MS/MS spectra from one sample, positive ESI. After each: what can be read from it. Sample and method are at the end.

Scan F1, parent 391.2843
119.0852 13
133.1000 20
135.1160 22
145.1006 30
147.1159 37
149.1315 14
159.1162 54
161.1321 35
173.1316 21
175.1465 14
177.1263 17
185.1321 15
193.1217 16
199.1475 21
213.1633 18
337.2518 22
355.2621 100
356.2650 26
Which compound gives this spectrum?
Ion C24H39O4+, likely [M+H]+ of C24H38O4; structure open. Class: Steroids and steroid derivatives. Confidence 0.81. It comes off at 373 s.
Peak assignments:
- 119.0852 C9H11+
- 133.1000 C10H13+
- 135.1160 C10H15+
- 145.1006 C11H13+
- 147.1159 C11H15+
- 149.1315 C11H17+
- 159.1162 C12H15+
- 161.1321 C12H17+
- 173.1316 C13H17+
- 175.1465 C13H19+
- 177.1263 C12H17O+
- 185.1321 C14H17+
- 193.1217 C12H17O2+
- 199.1475 C15H19+
- 213.1633 C16H21+
- 337.2518 C24H33O+ loss of 3 H2O
- 355.2621 C24H35O2+ loss of 2 H2O
Possible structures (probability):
- CC(CCC(=O)O)C1CCC2C3CC(=O)C4CC(O)CCC4(C)C3CCC12C as [M+H]+ 0.16
- 3beta,7beta-Dihydroxychol-5-en-24-oic Acid, CC(CCC(=O)O)C1CCC2C3C(O)C=C4CC(O)CCC4(C)C3CCC12C as [M+H]+ 0.06
- Muricholic acid, CC(CCC(=O)O)C1CCC2C3C(O)C(O)C4CC(O)CCC4(C)C3CCC12C as [M+H-H2O]+ 0.04
- 12alpha-hydroxy-3-oxo-5beta-cholan-24-oate, CC(CCC(=O)O)C1CCC2C3CCC4CC(=O)CCC4(C)C3CC(O)C12C as [M+H]+ 0.04
- none of these 0.70

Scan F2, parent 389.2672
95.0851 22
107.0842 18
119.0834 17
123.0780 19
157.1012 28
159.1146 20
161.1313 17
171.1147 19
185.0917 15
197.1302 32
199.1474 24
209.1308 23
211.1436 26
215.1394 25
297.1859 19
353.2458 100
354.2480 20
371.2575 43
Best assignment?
Composition C24H37O4+; not identified further. Class: Steroids and steroid derivatives. Confidence 0.99. It comes off at 321 s.
Peak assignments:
- 95.0851 C7H11+
- 107.0842 C8H11+
- 157.1012 C12H13+
- 161.1313 C12H17+
- 171.1147 C13H15+
- 197.1302 C15H17+
- 199.1474 C15H19+
- 209.1308 C16H17+
- 353.2458 C24H33O2+ loss of 2 H2O
- 371.2575 C24H35O3+ loss of H2O

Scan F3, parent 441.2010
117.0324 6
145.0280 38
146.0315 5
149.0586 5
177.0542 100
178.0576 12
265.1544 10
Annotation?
Level 3: C24H28N2O6 | [M+H]+ | Diferuloyl putrescine or isomer | COc1cc(C=CC(=O)NCCCCNC(=O)C=Cc2ccc(O)c(OC)c2)ccc1O. It comes off at 303 s.
Peak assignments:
- 117.0324 C8H5O+
- 145.0280 C9H5O2+
- 149.0586 C9H9O2+
- 177.0542 C10H9O3+
- 265.1544 C14H21N2O3+

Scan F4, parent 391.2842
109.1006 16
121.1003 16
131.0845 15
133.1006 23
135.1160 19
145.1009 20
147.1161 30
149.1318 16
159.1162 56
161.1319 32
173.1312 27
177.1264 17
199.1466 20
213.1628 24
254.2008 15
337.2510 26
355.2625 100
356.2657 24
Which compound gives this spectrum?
Ion C24H39O4+, likely [M+H]+ of C24H38O4; structure open. Confidence 0.81. It comes off at 373 s.
Peak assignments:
- 109.1006 C8H13+
- 121.1003 C9H13+
- 131.0845 C10H11+
- 133.1006 C10H13+
- 135.1160 C10H15+
- 145.1009 C11H13+
- 147.1161 C11H15+
- 149.1318 C11H17+
- 159.1162 C12H15+
- 161.1319 C12H17+
- 173.1312 C13H17+
- 177.1264 C12H17O+
- 199.1466 C15H19+
- 213.1628 C16H21+
- 254.2008 C19H26+•
- 337.2510 C24H33O+ loss of 3 H2O
- 355.2625 C24H35O2+ loss of 2 H2O
Possible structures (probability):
- CC(CCC(=O)O)C1CCC2C3CC(=O)C4CC(O)CCC4(C)C3CCC12C as [M+H]+ 0.16
- 3beta,7beta-Dihydroxychol-5-en-24-oic Acid, CC(CCC(=O)O)C1CCC2C3C(O)C=C4CC(O)CCC4(C)C3CCC12C as [M+H]+ 0.06
- Muricholic acid, CC(CCC(=O)O)C1CCC2C3C(O)C(O)C4CC(O)CCC4(C)C3CCC12C as [M+H-H2O]+ 0.04
- 12alpha-hydroxy-3-oxo-5beta-cholan-24-oate, CC(CCC(=O)O)C1CCC2C3CCC4CC(=O)CCC4(C)C3CC(O)C12C as [M+H]+ 0.04
- none of these 0.70

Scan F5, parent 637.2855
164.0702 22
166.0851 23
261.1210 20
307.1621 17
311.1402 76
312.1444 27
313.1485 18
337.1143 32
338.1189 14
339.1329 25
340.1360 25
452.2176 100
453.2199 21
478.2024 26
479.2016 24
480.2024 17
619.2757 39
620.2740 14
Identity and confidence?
Ion C33H41N4O9+, likely [M+H]+ of C33H40N4O9; structure open. Confidence 0.90. It comes off at 247 s.
Peak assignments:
- 164.0702 C9H10NO2+
- 166.0851 C9H12NO2+
- 261.1210 C14H17N2O3+
- 307.1621 C16H23N2O4+
- 311.1402 C23H19O+
- 339.1329 C19H19N2O4+
- 340.1360 C16H22NO7+
- 619.2757 C33H39N4O8+ loss of H2O
Possible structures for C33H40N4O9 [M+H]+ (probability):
- CC1=C(CCC(=O)O)C(=Cc2[nH]c(CC3NC(=O)C(C(O)CO)=C3C)c(C)c2CCC(=O)O)N=C1C=C1NC(=O)C(C)=C1CCO (in silico) 0.06
- Cc1c(C=O)[nH]c(Cc2[nH]c3c(c2C)C(=O)C(C(=O)O)C3c2[nH]c(CC3NC(=O)C(CO)C3C)c(C)c2CCC(=O)O)c1CCO (in silico) 0.04
- none of these 0.90

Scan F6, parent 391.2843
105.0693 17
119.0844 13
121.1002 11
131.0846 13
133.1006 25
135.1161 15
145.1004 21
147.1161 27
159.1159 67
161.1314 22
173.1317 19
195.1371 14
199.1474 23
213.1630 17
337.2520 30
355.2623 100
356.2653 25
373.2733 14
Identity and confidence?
Ion C24H39O4+, likely [M+H]+ of C24H38O4; structure open. Confidence 0.81. It comes off at 384 s.
Peak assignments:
- 105.0693 C8H9+
- 119.0844 C9H11+
- 121.1002 C9H13+
- 131.0846 C10H11+
- 133.1006 C10H13+
- 135.1161 C10H15+
- 145.1004 C11H13+
- 147.1161 C11H15+
- 159.1159 C12H15+
- 161.1314 C12H17+
- 173.1317 C13H17+
- 195.1371 C12H19O2+
- 199.1474 C15H19+
- 213.1630 C16H21+
- 337.2520 C24H33O+ loss of 3 H2O
- 355.2623 C24H35O2+ loss of 2 H2O
- 373.2733 C24H37O3+ loss of H2O
Possible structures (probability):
- CC(CCC(=O)O)C1CCC2C3CC(=O)C4CC(O)CCC4(C)C3CCC12C as [M+H]+ 0.16
- 3beta,7beta-Dihydroxychol-5-en-24-oic Acid, CC(CCC(=O)O)C1CCC2C3C(O)C=C4CC(O)CCC4(C)C3CCC12C as [M+H]+ 0.06
- Muricholic acid, CC(CCC(=O)O)C1CCC2C3C(O)C(O)C4CC(O)CCC4(C)C3CCC12C as [M+H-H2O]+ 0.04
- 12alpha-hydroxy-3-oxo-5beta-cholan-24-oate, CC(CCC(=O)O)C1CCC2C3CCC4CC(=O)CCC4(C)C3CC(O)C12C as [M+H]+ 0.04
- none of these 0.70

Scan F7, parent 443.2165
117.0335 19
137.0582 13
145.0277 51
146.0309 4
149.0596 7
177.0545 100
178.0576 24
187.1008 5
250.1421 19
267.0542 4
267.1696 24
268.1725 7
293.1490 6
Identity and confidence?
Composition C24H31N2O6+; not identified further. Confidence 0.95. It comes off at 285 s.
Peak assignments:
- 117.0335 C8H5O+
- 137.0582 C8H9O2+
- 145.0277 C9H5O2+
- 149.0596 C9H9O2+
- 177.0545 C10H9O3+
- 250.1421 C14H20NO3+
- 267.1696 C14H23N2O3+
- 293.1490 C15H21N2O4+

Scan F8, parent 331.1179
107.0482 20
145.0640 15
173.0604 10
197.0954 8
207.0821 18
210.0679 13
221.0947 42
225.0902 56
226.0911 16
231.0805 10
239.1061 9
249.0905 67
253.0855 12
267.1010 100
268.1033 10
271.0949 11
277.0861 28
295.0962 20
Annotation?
Ion C18H19O6+, likely [M+H]+ of C18H18O6; structure open. Confidence 0.99. It comes off at 276 s.
Peak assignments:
- 107.0482 C7H7O+
- 145.0640 C10H9O+
- 197.0954 C14H13O+
- 210.0679 C14H10O2+•
- 221.0947 C16H13O+
- 225.0902 C15H13O2+
- 231.0805 C17H11O+
- 239.1061 C16H15O2+ loss of C2H4O4
- 249.0905 C17H13O2+ loss of CH6O4
- 253.0855 C16H13O3+ loss of C2H6O3
- 267.1010 C17H15O3+ loss of CH2O2 + H2O
- 271.0949 C16H15O4+ loss of C2H4O2
- 277.0861 C18H13O3+ loss of 3 H2O
- 295.0962 C18H15O4+ loss of 2 H2O

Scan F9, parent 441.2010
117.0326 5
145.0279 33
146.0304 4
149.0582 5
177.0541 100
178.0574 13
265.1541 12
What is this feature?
C24H28N2O6, seen as [M+H]+. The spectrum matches Diferuloyl putrescine, COc1cc(C=CC(=O)NCCCCNC(=O)C=Cc2ccc(O)c(OC)c2)ccc1O (MSI level 2). It comes off at 301 s.
Peak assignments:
- 117.0326 C8H5O+
- 145.0279 C9H5O2+
- 149.0582 C9H9O2+ (*C=Cc1ccc(O)c(OC)c1)
- 177.0541 C10H9O3+ feruloyl acylium
- 265.1541 C14H21N2O3+ (*NCCCCNC(=O)C=Cc1ccc(O)c(OC)c1)

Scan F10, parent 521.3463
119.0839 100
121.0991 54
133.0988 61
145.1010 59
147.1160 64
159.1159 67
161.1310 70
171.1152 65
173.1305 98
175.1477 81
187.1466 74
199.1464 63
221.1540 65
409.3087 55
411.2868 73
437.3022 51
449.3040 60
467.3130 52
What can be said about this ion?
Ion C30H49O7+, likely [M+H]+ of C30H48O7; structure open. Confidence 0.95. It comes off at 351 s.
Peak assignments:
- 119.0839 C9H11+
- 145.1010 C11H13+
- 147.1160 C11H15+
- 159.1159 C12H15+
- 161.1310 C12H17+
- 171.1152 C13H15+
- 173.1305 C13H17+
- 175.1477 C13H19+
- 187.1466 C14H19+
- 199.1464 C15H19+
- 221.1540 C14H21O2+
- 409.3087 C28H41O2+
- 411.2868 C27H39O3+
- 437.3022 C29H41O3+ loss of CH8O4
- 449.3040 C30H41O3+ loss of H8O4
- 467.3130 C30H43O4+ loss of 3 H2O

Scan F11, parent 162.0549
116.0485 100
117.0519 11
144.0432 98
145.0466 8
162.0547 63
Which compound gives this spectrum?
Ion C9H8NO2+, likely [M+H]+ of C9H7NO2; structure open. Confidence 0.96. It comes off at 169 s.
Peak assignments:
- 116.0485 C8H6N+ loss of CH2O2
- 144.0432 C9H6NO+ loss of H2O
- 162.0547 precursor
Possible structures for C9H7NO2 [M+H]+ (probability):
- 2,4-Quinolinediol, Oc1cc(O)c2ccccc2n1 0.21
- 2,8-Quinolinediol, O=c1ccc2cccc(O)c2[nH]1 0.06
- quinoline-2,6-diol, Oc1ccc2nc(O)ccc2c1 0.04
- 7-hydroxy-1H-quinolin-2-one, O=c1ccc2ccc(O)cc2[nH]1 0.04
- none of these 0.65

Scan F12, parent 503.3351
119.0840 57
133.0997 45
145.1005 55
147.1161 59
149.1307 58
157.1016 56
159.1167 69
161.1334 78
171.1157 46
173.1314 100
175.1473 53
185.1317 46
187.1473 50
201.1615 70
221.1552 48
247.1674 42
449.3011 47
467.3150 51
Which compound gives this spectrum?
Composition C30H47O6+; not identified further. Confidence 1.00. It comes off at 380 s.
Peak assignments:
- 119.0840 C9H11+
- 133.0997 C10H13+
- 145.1005 C11H13+
- 147.1161 C11H15+
- 149.1307 C11H17+
- 157.1016 C12H13+
- 159.1167 C12H15+
- 171.1157 C13H15+
- 173.1314 C13H17+
- 175.1473 C13H19+
- 185.1317 C14H17+
- 187.1473 C14H19+
- 201.1615 C15H21+
- 247.1674 C16H23O2+
- 449.3011 C30H41O3+ loss of 3 H2O
- 467.3150 C30H43O4+ loss of 2 H2O

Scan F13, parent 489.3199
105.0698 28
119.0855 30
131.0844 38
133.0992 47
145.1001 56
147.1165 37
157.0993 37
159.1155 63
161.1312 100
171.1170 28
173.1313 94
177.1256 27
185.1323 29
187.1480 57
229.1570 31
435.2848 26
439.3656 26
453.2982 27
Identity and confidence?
Composition C29H45O6+; not identified further. Confidence 1.00. It comes off at 340 s.
Peak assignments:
- 105.0698 C8H9+
- 119.0855 C9H11+
- 131.0844 C10H11+
- 145.1001 C11H13+
- 147.1165 C11H15+
- 157.0993 C12H13+
- 159.1155 C12H15+
- 161.1312 C12H17+
- 171.1170 C13H15+
- 173.1313 C13H17+
- 177.1256 C12H17O+
- 185.1323 C14H17+
- 187.1480 C14H19+
- 229.1570 C16H21O+
- 435.2848 C29H39O3+ loss of 3 H2O
- 453.2982 C29H41O4+ loss of 2 H2O
Possible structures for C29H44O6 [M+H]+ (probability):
- CC1(C)CCC2(C(=O)O)CCC3=C(CCC4C3(C)CCC3C4(C)CC(O)C(O)C3(C)C(=O)O)C2C1 0.15
- none of these 0.85

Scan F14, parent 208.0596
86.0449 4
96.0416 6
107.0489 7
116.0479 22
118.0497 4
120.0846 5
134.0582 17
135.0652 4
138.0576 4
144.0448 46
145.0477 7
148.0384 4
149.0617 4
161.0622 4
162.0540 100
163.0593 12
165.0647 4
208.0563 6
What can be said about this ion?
Ion C10H10NO4+, likely [M+H]+ of C10H9NO4; structure open. Confidence 0.95. It comes off at 99 s.
Peak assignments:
- 107.0489 C7H7O+
- 116.0479 C8H6N+ loss of C2H4O4
- 134.0582 C8H8NO+ loss of C2H2O3
- 144.0448 C9H6NO+ loss of CH2O2 + H2O
- 148.0384 C8H6NO2+ loss of C2H4O2
- 162.0540 C9H8NO2+ loss of CH2O2
Possible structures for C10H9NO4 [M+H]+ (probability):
- 2-(7-hydroxy-2-oxo-1,3-dihydroindol-3-yl)acetic acid, O=C(O)CC1C(=O)Nc2c(O)cccc21 0.14
- 2-(6-hydroxy-2-oxo-1,3-dihydroindol-3-yl)acetic acid, O=C(O)CC1C(=O)Nc2cc(O)ccc21 0.05
- 2-(5-hydroxy-2-oxo-1,3-dihydroindol-3-yl)acetic acid, O=C(O)CC1C(=O)Nc2ccc(O)cc21 (in silico) 0.03
- none of these 0.78

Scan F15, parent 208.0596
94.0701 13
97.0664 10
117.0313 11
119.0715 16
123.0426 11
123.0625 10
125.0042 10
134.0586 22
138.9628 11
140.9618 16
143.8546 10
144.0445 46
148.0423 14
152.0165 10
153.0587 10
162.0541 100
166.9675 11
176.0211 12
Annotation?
Composition C10H10NO4+; not identified further. Confidence 0.99. It comes off at 146 s.
Peak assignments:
- 119.0715 C8H9N+•
- 123.0426 C7H7O2+ loss of C3H3NO2
- 134.0586 C8H8NO+ loss of C2H2O3
- 144.0445 C9H6NO+ loss of CH2O2 + H2O
- 162.0541 C9H8NO2+ loss of CH2O2

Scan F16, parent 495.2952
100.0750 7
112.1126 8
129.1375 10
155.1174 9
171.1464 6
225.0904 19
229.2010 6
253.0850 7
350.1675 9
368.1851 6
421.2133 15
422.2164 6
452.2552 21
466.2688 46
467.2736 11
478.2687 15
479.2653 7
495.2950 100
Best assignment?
Ion C28H39N4O4+, likely [M+H]+ of C28H38N4O4; structure open. Confidence 0.94. It comes off at 177 s.
Peak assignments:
- 100.0750 C5H10NO+
- 112.1126 C7H14N+
- 129.1375 C7H17N2+
- 155.1174 C8H15N2O+
- 225.0904 C15H13O2+
- 229.2010 C11H25N4O+
- 253.0850 C16H13O3+
- 368.1851 C22H26NO4+
- 421.2133 C25H29N2O4+ loss of C3H10N2
- 452.2552 C26H34N3O4+ loss of C2H5N
- 466.2688 C27H36N3O4+ loss of CH3N
- 478.2687 C28H36N3O4+ loss of NH3
- 479.2653 C27H35N4O4+ loss of CH4
- 495.2950 precursor
Possible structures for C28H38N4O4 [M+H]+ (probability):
- O=C1CC2NCCCNCCCCN(CCCN1)C(=O)CCc1ccc(O)c(c1)Oc1ccc2cc1 (in silico) 0.08
- O=C1CC2NCCCNCCCCN(CCCN1)C(=O)C(Cc1ccc(O)cc1)c1cc2ccc1O (in silico) 0.03
- none of these 0.89

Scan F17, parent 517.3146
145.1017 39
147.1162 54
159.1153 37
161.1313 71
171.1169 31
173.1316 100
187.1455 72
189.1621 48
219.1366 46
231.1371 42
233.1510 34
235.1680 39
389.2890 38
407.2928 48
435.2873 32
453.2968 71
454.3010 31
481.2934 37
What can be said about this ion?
Ion C30H45O7+, likely [M+H]+ of C30H44O7; structure open. Confidence 0.92. It comes off at 395 s.
Peak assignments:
- 145.1017 C11H13+
- 147.1162 C11H15+
- 159.1153 C12H15+
- 161.1313 C12H17+
- 171.1169 C13H15+
- 173.1316 C13H17+
- 189.1621 C14H21+
- 219.1366 C14H19O2+
- 231.1371 C15H19O2+
- 233.1510 C15H21O2+
- 235.1680 C15H23O2+
- 407.2928 C28H39O2+
- 435.2873 C29H39O3+ loss of CH6O4
- 453.2968 C29H41O4+ loss of CH2O2 + H2O
- 481.2934 C30H41O5+ loss of 2 H2O

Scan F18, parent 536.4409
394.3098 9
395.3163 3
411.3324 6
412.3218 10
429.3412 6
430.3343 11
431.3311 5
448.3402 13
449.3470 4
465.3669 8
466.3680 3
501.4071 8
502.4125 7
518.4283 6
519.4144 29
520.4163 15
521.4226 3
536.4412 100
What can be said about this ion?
Ion C31H58N3O4+, likely [M+H]+ of C31H57N3O4; structure open. Confidence 0.95. It comes off at 303 s.
Peak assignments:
- 395.3163 C24H43O4+
- 448.3402 C27H46NO4+ loss of C4H12N2
- 449.3470 C27H47NO4+•
- 465.3669 C27H49N2O4+ loss of C4H9N
- 502.4125 C31H54N2O3+•
- 518.4283 C31H56N3O3+ loss of H2O
- 519.4144 C31H55N2O4+ loss of NH3
- 536.4412 precursor
Possible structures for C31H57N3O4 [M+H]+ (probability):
- CC(CCC(=O)NCCCNCCCCN)C1CCC2C3C(O)C(O)C4CC(O)CCC4(C)C3CCC12C (in silico) 0.11
- Spermidine-CA, CC(CCC(=O)NCCCNCCCCN)C1CCC2C3C(O)CC4CC(O)CCC4(C)C3CC(O)C12C (in silico) 0.03
- none of these 0.86

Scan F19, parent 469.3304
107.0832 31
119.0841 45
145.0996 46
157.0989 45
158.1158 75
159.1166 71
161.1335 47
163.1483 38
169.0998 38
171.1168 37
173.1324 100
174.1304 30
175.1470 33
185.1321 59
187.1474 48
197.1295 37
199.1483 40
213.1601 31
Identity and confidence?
Composition C30H45O4+; not identified further. Confidence 0.97. It comes off at 367 s.
Peak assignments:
- 119.0841 C9H11+
- 145.0996 C11H13+
- 159.1166 C12H15+
- 163.1483 C12H19+
- 169.0998 C13H13+
- 171.1168 C13H15+
- 173.1324 C13H17+
- 175.1470 C13H19+
- 185.1321 C14H17+
- 187.1474 C14H19+
- 199.1483 C15H19+
Possible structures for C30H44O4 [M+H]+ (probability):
- Ganoderic acid dm, CC(=CCCC(C)C1CCC2(C)C3=C(CCC12C)C1(C)CCC(=O)C(C)(C)C1CC3=O)C(=O)O 0.06
- C=C(C)C1CCC2C(=CC3C(=C)C(C(C)CCC=C(C)C(=O)O)CCC32C)C1(C)CCC(=O)O 0.06
- C=C(C)C1CC=C2C(CCC3(C)C(C(C)CC4C=C(C)C(=O)O4)CCC23C)C1(C)CCC(=O)O 0.05
- Kadsuracoccinic acid a, C=C(C)C1CCC2C(=CCC3(C)C(=C(C)CCC=C(C)C(=O)O)CCC23C)C1(C)CCC(=O)O 0.04
- C=C(C=O)C1CCC2C3(C)CCC(C(C)CCC=C(C)C=O)C3(C)CCC23CC13CCC(=O)O 0.03
- none of these 0.76

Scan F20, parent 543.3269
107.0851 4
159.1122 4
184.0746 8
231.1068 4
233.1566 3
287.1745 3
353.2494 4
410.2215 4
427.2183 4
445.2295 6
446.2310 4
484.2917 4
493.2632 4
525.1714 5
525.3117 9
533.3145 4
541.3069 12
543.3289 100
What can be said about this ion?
Unassigned. It comes off at 352 s.

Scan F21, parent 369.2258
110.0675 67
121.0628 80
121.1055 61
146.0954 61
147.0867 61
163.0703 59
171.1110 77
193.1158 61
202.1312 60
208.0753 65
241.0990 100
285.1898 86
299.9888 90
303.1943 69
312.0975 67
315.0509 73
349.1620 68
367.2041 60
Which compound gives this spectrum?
Unassigned. It comes off at 271 s.

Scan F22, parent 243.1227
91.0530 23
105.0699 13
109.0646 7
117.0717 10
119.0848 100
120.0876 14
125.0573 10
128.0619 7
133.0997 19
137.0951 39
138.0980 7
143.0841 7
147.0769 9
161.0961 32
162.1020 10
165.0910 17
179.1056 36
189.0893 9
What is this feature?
Ion C12H19O5+, likely [M+H]+ of C12H18O5; structure open. Confidence 0.94. It comes off at 210 s.
Peak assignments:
- 91.0530 C7H7+
- 105.0699 C8H9+
- 109.0646 C7H9O+
- 119.0848 C9H11+
- 133.0997 C10H13+
- 137.0951 C9H13O+
- 143.0841 C11H11+
- 161.0961 C11H13O+ loss of CH6O4
- 165.0910 C10H13O2+ loss of C2H6O3
- 179.1056 C11H15O2+ loss of CH2O2 + H2O
- 189.0893 C12H13O2+ loss of 3 H2O

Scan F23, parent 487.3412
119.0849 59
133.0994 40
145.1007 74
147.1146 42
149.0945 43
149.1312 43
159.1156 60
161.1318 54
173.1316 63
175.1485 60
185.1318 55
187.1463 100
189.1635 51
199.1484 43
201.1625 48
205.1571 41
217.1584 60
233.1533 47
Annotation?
Ion C30H47O5+, likely [M+H]+ of C30H46O5; structure open. Confidence 0.70. It comes off at 399 s.
Peak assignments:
- 119.0849 C9H11+
- 133.0994 C10H13+
- 145.1007 C11H13+
- 149.0945 C10H13O+
- 149.1312 C11H17+
- 159.1156 C12H15+
- 161.1318 C12H17+
- 173.1316 C13H17+
- 175.1485 C13H19+
- 185.1318 C14H17+
- 187.1463 C14H19+
- 189.1635 C14H21+
- 199.1484 C15H19+
- 201.1625 C15H21+
- 205.1571 C14H21O+
- 217.1584 C15H21O+
- 233.1533 C15H21O2+
Possible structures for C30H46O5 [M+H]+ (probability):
- actinidic acid, C=C1CCC2(C(=O)O)CCC3(C)C(=CCC4C5(C)CC(O)C(O)C(C)(CO)C5CCC43C)C2C1C 0.07
- Melilotigenin, CC1(C(=O)O)CC(=O)C2(C)CCC3(C)C(=CCC4C5(C)CCC(O)C(C)(CO)C5CCC43C)C2C1 0.03
- none of these 0.90

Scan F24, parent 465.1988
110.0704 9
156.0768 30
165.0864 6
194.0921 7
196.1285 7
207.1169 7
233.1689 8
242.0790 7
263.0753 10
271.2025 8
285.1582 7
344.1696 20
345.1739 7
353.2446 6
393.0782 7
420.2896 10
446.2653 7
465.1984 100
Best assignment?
Ion C24H30N2NaO6+, likely [M+Na]+ of C24H30N2O6; structure open. Another ion of the same compound would help confirm this. Confidence 0.91. It comes off at 287 s.
Peak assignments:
- 156.0768 C9H11NNa+
- 165.0864 C5H13N2O4+
- 194.0921 C12H13NNa+
- 196.1285 C9H19NNaO2+
- 207.1169 C16H15+
- 263.0753 C11H14NNaO5+•
- 465.1984 precursor

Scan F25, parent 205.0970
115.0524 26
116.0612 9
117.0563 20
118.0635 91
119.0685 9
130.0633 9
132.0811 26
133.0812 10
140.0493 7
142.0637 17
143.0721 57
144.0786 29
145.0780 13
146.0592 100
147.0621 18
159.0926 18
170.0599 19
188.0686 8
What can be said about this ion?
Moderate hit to Tryptophan, NC(Cc1c[nH]c2ccccc12)C(=O)O; C11H12N2O2 as [M+H]+. The formula is firmer than the structure. It comes off at 56 s.
Peak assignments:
- 115.0524 C9H7+ loss of C2H6N2O2
- 117.0563 C8H7N+•
- 118.0635 C8H8N+ loss of C3H5NO2
- 130.0633 C9H8N+ loss of C2H5NO2
- 132.0811 C9H10N+ loss of C2H3NO2
- 142.0637 C10H8N+ loss of CH5NO2
- 143.0721 C10H9N+•
- 146.0592 C9H8NO+ loss of C2H5NO
- 170.0599 C11H8NO+ loss of H2O + NH3
- 188.0686 C11H10NO2+ loss of NH3

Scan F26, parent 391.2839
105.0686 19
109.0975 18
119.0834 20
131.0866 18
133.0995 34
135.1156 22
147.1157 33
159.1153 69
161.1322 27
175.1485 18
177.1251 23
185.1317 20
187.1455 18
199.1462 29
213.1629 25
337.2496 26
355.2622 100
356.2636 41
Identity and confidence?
Ion C24H39O4+, likely [M+H]+ of C24H38O4; structure open. Confidence 0.78. It comes off at 396 s.
Peak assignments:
- 105.0686 C8H9+
- 133.0995 C10H13+
- 135.1156 C10H15+
- 147.1157 C11H15+
- 159.1153 C12H15+
- 161.1322 C12H17+
- 175.1485 C13H19+
- 177.1251 C12H17O+
- 185.1317 C14H17+
- 199.1462 C15H19+
- 213.1629 C16H21+
- 337.2496 C24H33O+ loss of 3 H2O
- 355.2622 C24H35O2+ loss of 2 H2O
Possible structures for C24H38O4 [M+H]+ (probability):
- 3beta,6beta-Dihydroxychol-4-en-24-oic Acid, CC(CCC(=O)O)C1CCC2C3CC(O)C4=CC(O)CCC4(C)C3CCC12C 0.06
- 3beta,7beta-Dihydroxychol-5-en-24-oic Acid, CC(CCC(=O)O)C1CCC2C3C(O)C=C4CC(O)CCC4(C)C3CCC12C 0.06
- none of these 0.88

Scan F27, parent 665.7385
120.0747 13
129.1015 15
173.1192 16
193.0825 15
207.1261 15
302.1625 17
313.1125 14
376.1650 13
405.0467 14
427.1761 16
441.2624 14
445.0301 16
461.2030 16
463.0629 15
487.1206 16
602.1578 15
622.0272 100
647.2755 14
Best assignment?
Not annotated. It comes off at 230 s.

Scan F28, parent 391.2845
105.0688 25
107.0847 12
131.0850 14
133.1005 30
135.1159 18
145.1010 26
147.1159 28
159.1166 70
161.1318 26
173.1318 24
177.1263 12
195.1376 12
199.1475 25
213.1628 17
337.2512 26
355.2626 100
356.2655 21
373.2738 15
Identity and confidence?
Ion C24H39O4+, likely [M+H]+ of C24H38O4; structure open. Class: Steroids and steroid derivatives. Confidence 0.81. It comes off at 386 s.
Peak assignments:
- 105.0688 C8H9+
- 107.0847 C8H11+
- 131.0850 C10H11+
- 133.1005 C10H13+
- 135.1159 C10H15+
- 145.1010 C11H13+
- 147.1159 C11H15+
- 159.1166 C12H15+
- 161.1318 C12H17+
- 173.1318 C13H17+
- 177.1263 C12H17O+
- 195.1376 C12H19O2+
- 199.1475 C15H19+
- 213.1628 C16H21+
- 337.2512 C24H33O+ loss of 3 H2O
- 355.2626 C24H35O2+ loss of 2 H2O
- 373.2738 C24H37O3+ loss of H2O
Possible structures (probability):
- CC(CCC(=O)O)C1CCC2C3CC(=O)C4CC(O)CCC4(C)C3CCC12C as [M+H]+ 0.16
- 3beta,7beta-Dihydroxychol-5-en-24-oic Acid, CC(CCC(=O)O)C1CCC2C3C(O)C=C4CC(O)CCC4(C)C3CCC12C as [M+H]+ 0.06
- Muricholic acid, CC(CCC(=O)O)C1CCC2C3C(O)C(O)C4CC(O)CCC4(C)C3CCC12C as [M+H-H2O]+ 0.04
- 12alpha-hydroxy-3-oxo-5beta-cholan-24-oate, CC(CCC(=O)O)C1CCC2C3CCC4CC(=O)CCC4(C)C3CC(O)C12C as [M+H]+ 0.04
- none of these 0.70

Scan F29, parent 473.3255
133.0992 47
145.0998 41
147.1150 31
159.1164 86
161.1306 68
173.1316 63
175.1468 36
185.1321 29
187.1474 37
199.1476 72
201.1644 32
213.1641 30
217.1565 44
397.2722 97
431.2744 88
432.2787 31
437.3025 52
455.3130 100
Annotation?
Composition C29H45O5+; not identified further. Confidence 1.00. It comes off at 391 s.
Peak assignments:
- 133.0992 C10H13+
- 145.0998 C11H13+
- 147.1150 C11H15+
- 159.1164 C12H15+
- 161.1306 C12H17+
- 173.1316 C13H17+
- 175.1468 C13H19+
- 185.1321 C14H17+
- 187.1474 C14H19+
- 199.1476 C15H19+
- 213.1641 C16H21+
- 217.1565 C15H21O+
- 397.2722 C26H37O3+ loss of C3H8O2
- 431.2744 C26H39O5+ loss of C3H6
- 437.3025 C29H41O3+ loss of 2 H2O
- 455.3130 C29H43O4+ loss of H2O

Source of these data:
Organism or sample type: Mus musculus
MS platform: maXis
Preparation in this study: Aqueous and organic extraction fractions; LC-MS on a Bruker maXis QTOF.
Study design: Control mouse dataset with aqueous (A) and organic (B) extraction fractions of numbered samples, plus chow, stool, control and QC samples. Runs are triplicate injections of each sample.
This injection: material: stool; extract: aqueous
Dataset: Mouse dataset
